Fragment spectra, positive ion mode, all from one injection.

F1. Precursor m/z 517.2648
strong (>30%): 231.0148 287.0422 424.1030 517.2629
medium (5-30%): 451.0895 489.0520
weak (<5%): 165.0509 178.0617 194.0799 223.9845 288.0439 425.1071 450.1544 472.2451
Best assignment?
Not annotated. Retention 264 s.

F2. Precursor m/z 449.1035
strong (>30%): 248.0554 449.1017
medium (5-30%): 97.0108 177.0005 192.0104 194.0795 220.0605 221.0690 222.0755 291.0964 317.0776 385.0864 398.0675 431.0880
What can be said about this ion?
Likely formula C20H20N2O8S ([M+H]+, ion C20H21N2O8S+). Retention 263 s.
Candidates for C20H20N2O8S [M+H]+, with the chance of each: Aspergillazine A, COc1ccc2cc(NC(=O)C34CC5(O)C(C=CC(O)C5ON3)S4)c(=O)oc2c1OC, p=28%; COc1ccc2cc(NC(=O)C3=NOC4C(O)C=CC(S)C4(O)C3)c(=O)oc2c1OC, p=9%; Penispirozine A, COc1ccc(C=C2NC(=O)C34CC5(O)C(C=CC(O)C5ON3C2=O)S4)c(O)c1OC, p=6%; something else, p=57%
Assigned peaks: 97.0108 C5H5S+; 177.0005 C9H5O2S+; 192.0104 C9H6NO2S+; 194.0795 C10H12NO3+; 220.0605 C11H10NO4+; 221.0690 C14H9N2O+; 222.0755 C11H12NO4+; 248.0554 C12H10NO5+; 385.0864 C19H17N2O5S+; 431.0880 C20H19N2O7S+; 449.1017 C20H21N2O8S+ (precursor)

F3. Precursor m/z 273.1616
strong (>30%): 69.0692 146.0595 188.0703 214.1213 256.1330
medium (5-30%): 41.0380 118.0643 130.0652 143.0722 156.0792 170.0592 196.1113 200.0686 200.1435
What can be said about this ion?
Likely formula C16H20N2O2 ([M+H]+, ion C16H21N2O2+). Likely class: Indoles and derivatives. Retention 263 s.
Candidates for C16H20N2O2 [M+H]+, with the chance of each: 2-amino-3-[1-(3-methylbut-2-enyl)indol-3-yl]propanoic acid, CC(C)=CCn1cc(CC(N)C(=O)O)c2ccccc21, p=5%; CC(C)=CCc1cccc2[nH]cc(CC(N)C(=O)O)c12, p=4%; 7-(3-methylbut-2-enyl)-tryptophan, CC(C)=CCc1cccc2c(CC(N)C(=O)O)c[nH]c12, p=3%; R-n-dmat, C=CC(C)(C)n1cc(CC(N)C(=O)O)c2ccccc21, p=3%; something else, p=85%
Assigned peaks: 41.0380 C3H5+; 69.0692 C5H9+; 118.0643 C8H8N+; 130.0652 C9H8N+; 146.0595 C9H8NO+; 170.0592 C11H8NO+; 188.0703 C11H10NO2+; 196.1113 C14H14N+; 200.1435 C14H18N+; 214.1213 C14H16NO+; 256.1330 C16H18NO2+

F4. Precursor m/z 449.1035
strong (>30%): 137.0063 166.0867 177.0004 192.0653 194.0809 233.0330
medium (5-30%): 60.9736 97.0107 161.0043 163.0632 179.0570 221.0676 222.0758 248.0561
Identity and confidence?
Likely formula C20H20N2O8S ([M+H]+, ion C20H21N2O8S+). Retention 263 s.
Candidates for C20H20N2O8S [M+H]+, with the chance of each: Aspergillazine A, COc1ccc2cc(NC(=O)C34CC5(O)C(C=CC(O)C5ON3)S4)c(=O)oc2c1OC, p=29%; COc1ccc2cc(NC(=O)C3=NOC4C(O)C=CC(S)C4(O)C3)c(=O)oc2c1OC, p=11%; something else, p=60%
Assigned peaks: 60.9736 CHOS+; 97.0107 C5H5S+; 137.0063 C7H5OS+; 161.0043 C9H5OS+; 163.0632 C9H9NO2+•; 166.0867 C9H12NO2+; 177.0004 C9H5O2S+; 179.0570 C9H9NO3+•; 192.0653 C10H10NO3+; 194.0809 C10H12NO3+; 221.0676 C11H11NO4+•; 222.0758 C11H12NO4+; 248.0561 C12H10NO5+

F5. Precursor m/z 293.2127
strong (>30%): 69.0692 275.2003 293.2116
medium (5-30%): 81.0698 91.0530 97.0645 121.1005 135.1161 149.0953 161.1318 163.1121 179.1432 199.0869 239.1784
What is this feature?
The ion is C18H29O3+. Retention 275 s.
Assigned peaks: 69.0692 C5H9+; 81.0698 C6H9+; 91.0530 C7H7+; 97.0645 C6H9O+; 121.1005 C9H13+; 135.1161 C10H15+; 149.0953 C10H13O+; 161.1318 C12H17+; 163.1121 C11H15O+; 179.1432 C12H19O+; 239.1784 C18H23+; 275.2003 C18H27O2+; 293.2116 C18H29O3+ (precursor)

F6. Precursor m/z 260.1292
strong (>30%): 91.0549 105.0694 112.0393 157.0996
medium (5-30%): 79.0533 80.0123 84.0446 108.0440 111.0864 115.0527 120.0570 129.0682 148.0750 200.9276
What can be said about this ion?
Likely formula C15H17NO3 ([M+H]+, ion C15H18NO3+). Retention 275 s.
Assigned peaks: 79.0533 C6H7+; 80.0123 C4H2NO+; 84.0446 C4H6NO+; 91.0549 C7H7+; 105.0694 C8H9+; 108.0440 C6H6NO+; 112.0393 C5H6NO2+; 120.0570 C8H8O+•; 148.0750 C9H10NO+

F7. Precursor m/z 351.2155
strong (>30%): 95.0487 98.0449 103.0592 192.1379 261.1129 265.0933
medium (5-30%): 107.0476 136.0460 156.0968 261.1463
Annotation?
Not annotated. Retention 273 s.

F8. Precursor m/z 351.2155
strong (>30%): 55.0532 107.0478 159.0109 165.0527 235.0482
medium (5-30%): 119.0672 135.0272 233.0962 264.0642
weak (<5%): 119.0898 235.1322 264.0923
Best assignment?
No confident match or formula. Retention 267 s.

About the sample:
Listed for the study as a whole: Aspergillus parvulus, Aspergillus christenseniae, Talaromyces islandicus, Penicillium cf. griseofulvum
Mass spectrometer: 6545 Q-TOF LC/MS
Study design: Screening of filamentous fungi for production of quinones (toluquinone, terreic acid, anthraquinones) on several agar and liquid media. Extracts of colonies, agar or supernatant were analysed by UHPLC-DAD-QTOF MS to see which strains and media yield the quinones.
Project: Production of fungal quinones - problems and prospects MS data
